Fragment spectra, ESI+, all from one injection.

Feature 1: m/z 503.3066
89.0611:14 C4H9O2+
102.0581:4
133.0854:43 C6H13O3+
175.0959:5 C8H15O4+
177.1136:27 C8H17O4+
221.1396:20 C10H21O5+
239.1534:5
265.1630:13 C12H25O6+
309.1900:7 C14H29O7+ loss of C8H18O5
353.2101:4
415.2509:5 C18H39O10+ loss of C4H8O2
459.2798:11 C20H43O11+ loss of C2H4O
487.2892:4
503.3051:100 C22H47O12+ precursor
ID: The ion is C22H47O12+. Class: Organooxygen compounds. Elutes at 168 s.

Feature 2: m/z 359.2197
131.0776:15
135.1176:10 C10H15+
140.0627:14
209.1318:9
238.0624:11
273.2207:42
277.1789:24
278.1819:10
305.1024:12
319.2244:48
341.2101:28 C20H30NaO3+ loss of H2O
342.2167:17
357.2293:13
359.2192:100 C20H32NaO4+ precursor
ID: The ion is C20H32NaO4+. Another ion of the same compound would help confirm this. Elutes at 257 s.

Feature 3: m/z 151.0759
89.0160:12
91.0533:12 C7H7+ loss of C2H4O2
105.0713:31 C8H9+ loss of CH2O2
107.0866:100 C8H11+ loss of CO2
133.0662:10 C9H9O+ loss of H2O
151.0753:76 C9H11O2+ precursor
ID: C9H11O2+; most likely C9H10O2 as [M+H]+. No structure assigned. Class: Benzene and substituted derivatives. Elutes at 238 s.
Chance of each structure for C9H10O2 [M+H]+: 10% 3,4-Dimethylbenzoic acid, Cc1ccc(C(=O)O)cc1C | 4% 3,5-dimethylbenzoic acid, Cc1cc(C)cc(C(=O)O)c1 | 86% not listed

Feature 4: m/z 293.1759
109.0700:4
155.0832:4
169.1014:9
171.1169:6 C13H15+ loss of C4H10O4
173.0951:9 C12H13O+ loss of C5H12O3
211.1447:4
229.1590:17 C16H21O+ loss of CH2O2 + H2O
247.1691:100 C16H23O2+ loss of CH2O2
248.1781:9
249.1776:7
257.1488:5
275.1619:13 C17H23O3+ loss of H2O
291.1572:5
293.1765:48 C17H25O4+ precursor
ID: The ion is C17H25O4+. Elutes at 231 s.

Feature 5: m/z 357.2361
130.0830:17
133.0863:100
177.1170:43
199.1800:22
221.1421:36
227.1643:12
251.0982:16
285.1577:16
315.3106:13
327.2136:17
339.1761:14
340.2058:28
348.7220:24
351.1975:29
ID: Not annotated. Elutes at 186 s.

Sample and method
Source: Homo sapiens
MS platform: maXis
Preparation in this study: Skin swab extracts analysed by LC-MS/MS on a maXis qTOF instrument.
Material: skin swab extract
Dataset: skin swabs
